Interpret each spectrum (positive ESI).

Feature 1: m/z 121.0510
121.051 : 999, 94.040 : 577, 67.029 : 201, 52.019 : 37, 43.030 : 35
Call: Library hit: Purine; C5H4N4; [M+H]+; c1ncc2nc[nH]c2n1. Compound class: Organoheterocyclic compounds / Imidazopyrimidines. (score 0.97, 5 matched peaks).
Annotated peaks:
  121.051 C5H5N4+ (precursor)
  94.040 C4H4N3+ loss of HCN
  67.029 C3H3N2+ loss of C2H2N2
  52.019 C3H2N+ loss of C2H3N3

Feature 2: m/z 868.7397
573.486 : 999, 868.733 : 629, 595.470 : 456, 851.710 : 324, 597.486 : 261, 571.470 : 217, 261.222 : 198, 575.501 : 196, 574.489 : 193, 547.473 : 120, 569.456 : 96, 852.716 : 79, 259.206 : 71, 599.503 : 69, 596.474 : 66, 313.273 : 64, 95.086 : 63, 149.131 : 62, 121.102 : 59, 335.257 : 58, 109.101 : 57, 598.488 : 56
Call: Lipid: TG 52:6 (C55H94O6, [M+NH4]+). Only the total of carbons and double bonds is known.
Annotated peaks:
  868.733 C55H98NO6+ (precursor)
  851.710 C55H95O6+ loss of NH3
  599.503 C39H67O4+
  597.486 C39H65O4+
  595.470 C39H63O4+
  575.501 C37H67O4+
  573.486 C37H65O4+
  571.470 C37H63O4+
  569.456 C37H61O4+
  547.473 C35H63O4+
  335.257 C21H35O3+
  313.273 C19H37O3+
  261.222 C18H29O+
  259.206 C18H27O+
  109.101 C8H13+
  95.086 C7H11+

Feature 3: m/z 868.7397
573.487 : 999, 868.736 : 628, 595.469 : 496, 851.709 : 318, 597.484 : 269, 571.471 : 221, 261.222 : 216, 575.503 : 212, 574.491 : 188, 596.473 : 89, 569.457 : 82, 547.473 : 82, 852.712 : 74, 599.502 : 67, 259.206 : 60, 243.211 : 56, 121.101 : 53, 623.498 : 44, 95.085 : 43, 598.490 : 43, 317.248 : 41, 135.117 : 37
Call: Level 3: TG 52:6 | C55H94O6 | [M+NH4]+. Only the total of carbons and double bonds is known.
Annotated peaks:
  868.736 C55H98NO6+ (precursor)
  851.709 C55H95O6+ loss of NH3
  599.502 C39H67O4+
  595.469 C39H63O4+
  575.503 C37H67O4+
  573.487 C37H65O4+
  571.471 C37H63O4+
  569.457 C37H61O4+
  547.473 C35H63O4+
  317.248 C21H33O2+
  261.222 C18H29O+
  259.206 C18H27O+
  243.211 C18H27+
  121.101 C9H13+
  95.085 C7H11+

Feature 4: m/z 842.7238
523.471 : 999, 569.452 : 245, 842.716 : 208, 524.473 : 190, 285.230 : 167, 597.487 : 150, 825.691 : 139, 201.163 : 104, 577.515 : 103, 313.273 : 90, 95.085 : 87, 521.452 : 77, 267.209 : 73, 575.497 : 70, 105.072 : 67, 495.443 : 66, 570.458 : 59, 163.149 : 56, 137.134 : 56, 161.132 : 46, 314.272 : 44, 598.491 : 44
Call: [M+NH4]+ of TG 50:5, C53H92O6 (rule-based lipid annotation). Only the total of carbons and double bonds is known.
Annotated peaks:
  842.716 C53H96NO6+ (precursor)
  597.487 C39H65O4+
  523.471 C33H63O4+
  313.273 C19H37O3+
  201.163 C15H21+
  161.132 C12H17+
  95.085 C7H11+

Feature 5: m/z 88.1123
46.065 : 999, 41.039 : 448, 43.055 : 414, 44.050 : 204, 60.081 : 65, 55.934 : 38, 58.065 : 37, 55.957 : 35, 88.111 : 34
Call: Tentative composition C5H14N+. Likely class: Organonitrogen compounds. Estimated probability 0.89.
Annotated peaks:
  60.081 C3H10N+ loss of C2H4
  46.065 C2H8N+ loss of C3H6
  44.050 C2H6N+ loss of C3H8
  43.055 C3H7+ loss of C2H7N
  41.039 C3H5+ loss of C2H9N

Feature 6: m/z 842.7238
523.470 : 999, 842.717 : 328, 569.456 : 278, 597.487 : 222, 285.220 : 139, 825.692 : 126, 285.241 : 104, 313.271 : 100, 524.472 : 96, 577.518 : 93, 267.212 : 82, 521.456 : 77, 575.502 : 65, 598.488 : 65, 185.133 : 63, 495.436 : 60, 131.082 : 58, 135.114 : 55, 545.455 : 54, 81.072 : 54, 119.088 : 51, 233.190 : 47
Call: Level 3: TG 50:5 | C53H92O6 | [M+NH4]+.
Annotated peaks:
  842.717 C53H96NO6+ (precursor)
  825.692 C53H93O6+ loss of NH3
  597.487 C39H65O4+
  577.518 C37H69O4+
  575.502 C37H67O4+
  569.456 C37H61O4+
  545.455 C35H61O4+
  523.470 C33H63O4+
  521.456 C33H61O4+
  285.220 C20H29O+
  233.190 C16H25O+
  185.133 C14H17+

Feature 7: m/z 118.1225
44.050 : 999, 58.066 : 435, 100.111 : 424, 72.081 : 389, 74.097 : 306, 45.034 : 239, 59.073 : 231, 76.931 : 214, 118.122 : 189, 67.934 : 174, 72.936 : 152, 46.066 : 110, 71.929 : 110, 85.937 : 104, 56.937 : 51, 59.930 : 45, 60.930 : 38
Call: [M+H]+ of C6H15NO. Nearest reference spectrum N,N-Diethylethanolamine, CCN(CC)CCO; the fit is partial, so an isomer is as likely. Class: Organic nitrogen compounds / Organonitrogen compounds. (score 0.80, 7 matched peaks).
Annotated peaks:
  118.122 C6H16NO+ (precursor)
  100.111 C6H14N+ loss of H2O
  74.097 C4H12N+ loss of C2H4O
  72.081 C4H10N+ loss of C2H6O
  58.066 C3H8N+ loss of C3H8O
  46.066 C2H8N+ loss of C4H8O
  45.034 C2H5O+ loss of C4H11N
  44.050 C2H6N+ loss of C4H10O

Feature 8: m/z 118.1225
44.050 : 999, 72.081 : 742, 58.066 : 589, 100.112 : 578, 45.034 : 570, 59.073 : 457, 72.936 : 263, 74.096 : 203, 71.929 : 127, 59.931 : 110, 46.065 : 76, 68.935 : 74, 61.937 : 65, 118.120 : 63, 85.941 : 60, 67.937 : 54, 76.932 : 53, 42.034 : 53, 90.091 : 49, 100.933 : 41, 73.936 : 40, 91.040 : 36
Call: C6H15NO, [M+H]+: N,N-Diethylethanolamine or an isomer (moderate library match). C(CO)N(CC)CC. Compound class: Organic nitrogen compounds / Organonitrogen compounds. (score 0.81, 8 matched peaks).
Annotated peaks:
  100.112 C6H14N+ loss of H2O
  74.096 C4H12N+ loss of C2H4O
  72.081 C4H10N+ loss of C2H6O
  58.066 C3H8N+ loss of C3H8O
  46.065 C2H8N+ loss of C4H8O
  45.034 C2H5O+ loss of C4H11N
  44.050 C2H6N+ loss of C4H10O

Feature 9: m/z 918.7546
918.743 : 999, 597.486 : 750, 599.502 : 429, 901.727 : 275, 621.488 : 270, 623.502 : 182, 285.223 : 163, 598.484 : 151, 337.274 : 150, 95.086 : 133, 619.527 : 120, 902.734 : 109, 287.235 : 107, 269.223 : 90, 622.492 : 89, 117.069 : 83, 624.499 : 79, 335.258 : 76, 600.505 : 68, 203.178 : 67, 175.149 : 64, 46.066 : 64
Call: Ion formula C59H100NO6+; adduct and structure open. Likely class: Glycerolipids. Estimated probability 0.97.
Annotated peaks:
  918.743 C59H100NO6+ (precursor)
  902.734 C59H98O6+•
  901.727 C59H97O6+ loss of NH3
  624.499 C40H66NO4+
  623.502 C41H67O4+
  621.488 C41H65O4+
  619.527 C39H71O5+
  599.502 C39H67O4+
  598.484 C38H64NO4+
  597.486 C39H65O4+
  337.274 C21H37O3+
  335.258 C21H35O3+
  175.149 C13H19+
  117.069 C9H9+
  95.086 C7H11+

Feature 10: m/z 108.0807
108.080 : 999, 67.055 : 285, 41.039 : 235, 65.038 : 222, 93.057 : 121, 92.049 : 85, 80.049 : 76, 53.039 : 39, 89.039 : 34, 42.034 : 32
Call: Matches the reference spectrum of 2,6-Dimethylpyridine. Formula C7H9N, ion [M+H]+, structure Cc1cccc(C)n1. Belongs to Organoheterocyclic compounds > Pyridines and derivatives. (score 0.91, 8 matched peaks).
Annotated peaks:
  108.080 C7H10N+ (precursor)
  93.057 C6H7N+•
  92.049 C6H6N+ loss of CH4
  80.049 C5H6N+ loss of C2H4
  67.055 C5H7+ loss of C2H3N
  65.038 C5H5+ loss of C2H5N
  42.034 C2H4N+ loss of C5H6
  41.039 C3H5+ loss of C4H5N

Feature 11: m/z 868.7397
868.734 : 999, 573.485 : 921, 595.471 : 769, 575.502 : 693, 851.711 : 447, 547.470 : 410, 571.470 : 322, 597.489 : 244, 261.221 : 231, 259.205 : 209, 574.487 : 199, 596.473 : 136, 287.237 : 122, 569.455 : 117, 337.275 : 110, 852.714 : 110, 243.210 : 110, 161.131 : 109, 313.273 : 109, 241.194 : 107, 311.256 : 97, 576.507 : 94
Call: triacylglycerol; TG 52:6; C55H94O6; [M+NH4]+.
Annotated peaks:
  868.734 C55H98NO6+ (precursor)
  851.711 C55H95O6+ loss of NH3
  597.489 C39H65O4+
  595.471 C39H63O4+
  575.502 C37H67O4+
  573.485 C37H65O4+
  571.470 C37H63O4+
  569.455 C37H61O4+
  547.470 C35H63O4+
  337.275 C24H35N+•
  313.273 C19H37O3+
  287.237 C20H31O+
  261.221 C18H29O+
  259.205 C18H27O+
  243.210 C18H27+
  241.194 C18H25+
  161.131 C12H17+

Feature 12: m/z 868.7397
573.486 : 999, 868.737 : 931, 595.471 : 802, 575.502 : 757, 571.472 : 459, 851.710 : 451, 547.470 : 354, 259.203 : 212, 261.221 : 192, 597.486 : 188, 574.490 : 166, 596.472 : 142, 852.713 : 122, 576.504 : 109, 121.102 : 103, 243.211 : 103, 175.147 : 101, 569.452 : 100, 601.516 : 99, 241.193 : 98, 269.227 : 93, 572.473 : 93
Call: triacylglycerol; TG 52:6; C55H94O6; [M+NH4]+. Sum composition; the individual chains are not resolved.
Annotated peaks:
  868.737 C55H98NO6+ (precursor)
  851.710 C55H95O6+ loss of NH3
  601.516 C39H69O4+
  597.486 C39H65O4+
  595.471 C39H63O4+
  575.502 C37H67O4+
  573.486 C37H65O4+
  571.472 C37H63O4+
  547.470 C35H63O4+
  269.227 C20H29+
  261.221 C18H29O+
  243.211 C18H27+
  121.102 C9H13+

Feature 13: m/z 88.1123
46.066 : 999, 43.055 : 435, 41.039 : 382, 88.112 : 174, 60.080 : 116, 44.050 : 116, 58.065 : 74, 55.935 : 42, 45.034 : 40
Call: Tentative composition C5H14N+. Likely class: Organonitrogen compounds. Estimated probability 0.89.
Annotated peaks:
  88.112 C5H14N+ (precursor)
  60.080 C3H10N+ loss of C2H4
  58.065 C3H8N+ loss of C2H6
  46.066 C2H8N+ loss of C3H6
  44.050 C2H6N+ loss of C3H8
  43.055 C3H7+ loss of C2H7N
  41.039 C3H5+ loss of C2H9N

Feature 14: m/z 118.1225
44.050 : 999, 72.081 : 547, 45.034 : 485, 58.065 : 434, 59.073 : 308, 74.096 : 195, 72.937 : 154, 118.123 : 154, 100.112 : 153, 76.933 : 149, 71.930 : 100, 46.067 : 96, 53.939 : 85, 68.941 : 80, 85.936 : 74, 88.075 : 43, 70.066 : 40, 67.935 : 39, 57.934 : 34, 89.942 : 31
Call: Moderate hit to N,N-Diethylethanolamine, CCN(CC)CCO; C6H15NO as [M+H]+. The formula is firmer than the structure. Belongs to Organic nitrogen compounds / Organonitrogen compounds. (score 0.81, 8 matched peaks).
Annotated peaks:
  118.123 C6H16NO+ (precursor)
  100.112 C6H14N+ loss of H2O
  74.096 C4H12N+ loss of C2H4O
  72.081 C4H10N+ loss of C2H6O
  70.066 C4H8N+ loss of C2H8O
  58.065 C3H8N+ loss of C3H8O
  45.034 C2H5O+ loss of C4H11N
  44.050 C2H6N+ loss of C4H10O

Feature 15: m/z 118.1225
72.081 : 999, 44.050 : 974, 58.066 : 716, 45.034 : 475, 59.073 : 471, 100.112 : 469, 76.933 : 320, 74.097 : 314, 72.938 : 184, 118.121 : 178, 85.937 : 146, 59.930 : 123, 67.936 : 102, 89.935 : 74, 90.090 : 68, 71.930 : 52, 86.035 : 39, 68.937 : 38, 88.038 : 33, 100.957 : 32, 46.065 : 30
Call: Tentative: N,N-Diethylethanolamine (C6H15NO, [M+H]+), CCN(CC)CCO, or a close isomer. Class: Organic nitrogen compounds > Organonitrogen compounds. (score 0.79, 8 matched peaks).
Annotated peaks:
  118.121 C6H16NO+ (precursor)
  100.112 C6H14N+ loss of H2O
  74.097 C4H12N+ loss of C2H4O
  72.081 C4H10N+ loss of C2H6O
  58.066 C3H8N+ loss of C3H8O
  46.065 C2H8N+ loss of C4H8O
  45.034 C2H5O+ loss of C4H11N
  44.050 C2H6N+ loss of C4H10O

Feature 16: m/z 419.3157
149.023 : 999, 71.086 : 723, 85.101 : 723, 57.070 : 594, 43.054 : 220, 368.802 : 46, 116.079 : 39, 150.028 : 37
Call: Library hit: Bis(3,5,5-trimethylhexyl) phthalate; C26H42O4; [M+H]+; C(=O)(OCCC(C)CC(C)(C)C)c1ccccc1C(=O)OCCC(C)CC(C)(C)C. Stereochemistry is not determined. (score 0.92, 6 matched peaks).
Annotated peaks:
  149.023 C8H5O3+
  85.101 C6H13+
  71.086 C5H11+
  57.070 C4H9+
  43.054 C3H7+

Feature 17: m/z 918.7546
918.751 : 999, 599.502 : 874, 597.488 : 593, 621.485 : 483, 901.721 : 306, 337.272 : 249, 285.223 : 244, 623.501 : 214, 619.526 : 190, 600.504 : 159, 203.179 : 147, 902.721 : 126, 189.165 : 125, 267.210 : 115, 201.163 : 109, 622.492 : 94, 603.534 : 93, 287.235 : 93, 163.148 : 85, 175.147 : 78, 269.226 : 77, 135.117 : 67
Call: Level 3: TG 56:9 | C59H96O6 | [M+NH4]+. Sum composition; the individual chains are not resolved.
Annotated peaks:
  918.751 C59H100NO6+ (precursor)
  902.721 C58H96NO6+ loss of CH4
  623.501 C41H67O4+
  621.485 C41H65O4+
  603.534 C39H71O4+
  599.502 C39H67O4+
  597.488 C39H65O4+
  337.272 C21H37O3+
  269.226 C20H29+
  267.210 C20H27+
  203.179 C15H23+
  201.163 C15H21+
  175.147 C13H19+
  163.148 C12H19+
  135.117 C10H15+

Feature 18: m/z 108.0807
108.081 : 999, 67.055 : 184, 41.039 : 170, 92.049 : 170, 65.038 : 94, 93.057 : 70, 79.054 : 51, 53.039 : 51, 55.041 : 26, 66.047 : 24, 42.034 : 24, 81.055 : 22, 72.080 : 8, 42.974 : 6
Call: [M+H]+ of 2,6-Dimethylpyridine (C7H9N); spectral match. Cc1cccc(C)n1. Belongs to Organoheterocyclic compounds > Pyridines and derivatives. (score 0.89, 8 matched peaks).
Annotated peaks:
  108.081 C7H10N+ (precursor)
  93.057 C6H7N+•
  92.049 C6H6N+ loss of CH4
  79.054 C6H7+ loss of CH3N
  67.055 C5H7+ loss of C2H3N
  65.038 C5H5+ loss of C2H5N
  42.034 C2H4N+ loss of C5H6
  41.039 C3H5+ loss of C4H5N

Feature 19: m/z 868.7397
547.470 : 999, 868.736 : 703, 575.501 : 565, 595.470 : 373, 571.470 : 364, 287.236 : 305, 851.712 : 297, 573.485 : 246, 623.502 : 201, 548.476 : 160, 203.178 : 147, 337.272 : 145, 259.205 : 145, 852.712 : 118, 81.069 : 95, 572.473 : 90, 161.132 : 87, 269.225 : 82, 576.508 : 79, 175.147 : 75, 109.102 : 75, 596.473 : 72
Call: Lipid: TG 52:6 (C55H94O6, [M+NH4]+).
Annotated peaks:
  868.736 C55H98NO6+ (precursor)
  851.712 C55H95O6+ loss of NH3
  623.502 C41H67O4+
  595.470 C39H63O4+
  575.501 C37H67O4+
  573.485 C37H65O4+
  571.470 C37H63O4+
  547.470 C35H63O4+
  337.272 C21H37O3+
  287.236 C20H31O+
  269.225 C20H29+
  259.205 C18H27O+
  175.147 C13H19+
  161.132 C12H17+
  109.102 C8H13+
  81.069 C6H9+

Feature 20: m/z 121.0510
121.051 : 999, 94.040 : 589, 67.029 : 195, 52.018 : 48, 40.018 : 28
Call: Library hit: Purine; C5H4N4; [M+H]+; c1ncc2nc[nH]c2n1. Class: Organoheterocyclic compounds > Imidazopyrimidines. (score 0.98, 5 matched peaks).
Annotated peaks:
  121.051 C5H5N4+ (precursor)
  94.040 C4H4N3+ loss of HCN
  67.029 C3H3N2+ loss of C2H2N2
  52.018 C3H2N+ loss of C2H3N3
  40.018 C2H2N+ loss of C3H3N3

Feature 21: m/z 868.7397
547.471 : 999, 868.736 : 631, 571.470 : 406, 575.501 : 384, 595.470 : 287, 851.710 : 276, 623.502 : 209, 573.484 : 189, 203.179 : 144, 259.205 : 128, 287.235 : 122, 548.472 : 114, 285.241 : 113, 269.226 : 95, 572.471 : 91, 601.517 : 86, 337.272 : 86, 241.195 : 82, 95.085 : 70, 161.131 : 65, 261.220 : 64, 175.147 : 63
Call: Lipid: TG 52:6 (C55H94O6, [M+NH4]+).
Annotated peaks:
  868.736 C55H98NO6+ (precursor)
  851.710 C55H95O6+ loss of NH3
  623.502 C41H67O4+
  601.517 C39H69O4+
  595.470 C39H63O4+
  575.501 C37H67O4+
  571.470 C37H63O4+
  547.471 C35H63O4+
  337.272 C21H37O3+
  285.241 C17H33O3+
  269.226 C20H29+
  259.205 C18H27O+
  241.195 C18H25+
  203.179 C15H23+
  161.131 C12H17+
  95.085 C7H11+

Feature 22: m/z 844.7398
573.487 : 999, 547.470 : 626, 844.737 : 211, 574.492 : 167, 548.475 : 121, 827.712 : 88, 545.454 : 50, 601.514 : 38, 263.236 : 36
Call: [M+NH4]+ of TG 50:4, C53H94O6 (rule-based lipid annotation).
Annotated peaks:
  844.737 C53H98NO6+ (precursor)
  827.712 C53H95O6+ loss of NH3
  573.487 C37H65O4+
  547.470 C35H63O4+
  545.454 C35H61O4+

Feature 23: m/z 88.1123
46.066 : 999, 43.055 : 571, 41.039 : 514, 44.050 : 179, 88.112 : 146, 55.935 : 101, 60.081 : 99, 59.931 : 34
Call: Tentative composition C5H14N+. Likely class: Organonitrogen compounds. Estimated probability 0.89.
Annotated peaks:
  88.112 C5H14N+ (precursor)
  60.081 C3H10N+ loss of C2H4
  46.066 C2H8N+ loss of C3H6
  44.050 C2H6N+ loss of C3H8
  43.055 C3H7+ loss of C2H7N
  41.039 C3H5+ loss of C2H9N

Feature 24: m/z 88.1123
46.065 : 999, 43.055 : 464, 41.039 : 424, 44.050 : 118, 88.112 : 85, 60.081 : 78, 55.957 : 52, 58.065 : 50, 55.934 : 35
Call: Tentative composition C5H14N+. Likely class: Organonitrogen compounds. Estimated probability 0.89.
Annotated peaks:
  88.112 C5H14N+ (precursor)
  60.081 C3H10N+ loss of C2H4
  58.065 C3H8N+ loss of C2H6
  46.065 C2H8N+ loss of C3H6
  44.050 C2H6N+ loss of C3H8
  43.055 C3H7+ loss of C2H7N
  41.039 C3H5+ loss of C2H9N

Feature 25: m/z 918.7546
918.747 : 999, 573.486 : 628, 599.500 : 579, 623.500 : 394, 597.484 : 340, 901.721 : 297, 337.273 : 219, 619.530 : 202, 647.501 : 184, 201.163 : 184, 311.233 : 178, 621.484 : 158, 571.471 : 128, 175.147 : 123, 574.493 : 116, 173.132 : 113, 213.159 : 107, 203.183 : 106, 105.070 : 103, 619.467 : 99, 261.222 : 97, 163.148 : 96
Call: Lipid: TG 56:9 (C59H96O6, [M+NH4]+).
Annotated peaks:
  918.747 C59H100NO6+ (precursor)
  647.501 C43H67O4+
  623.500 C41H67O4+
  619.530 C39H71O5+
  599.500 C39H67O4+
  574.493 C37H66O4+•
  573.486 C37H65O4+
  571.471 C37H63O4+
  337.273 C21H37O3+
  261.222 C18H29O+
  201.163 C15H21+
  175.147 C13H19+
  173.132 C13H17+
  163.148 C12H19+
  105.070 C8H9+

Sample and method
Source: Homo sapiens
Instrument: 6545 Q-TOF LC/MS
Dose: 40 uL injection
Dataset: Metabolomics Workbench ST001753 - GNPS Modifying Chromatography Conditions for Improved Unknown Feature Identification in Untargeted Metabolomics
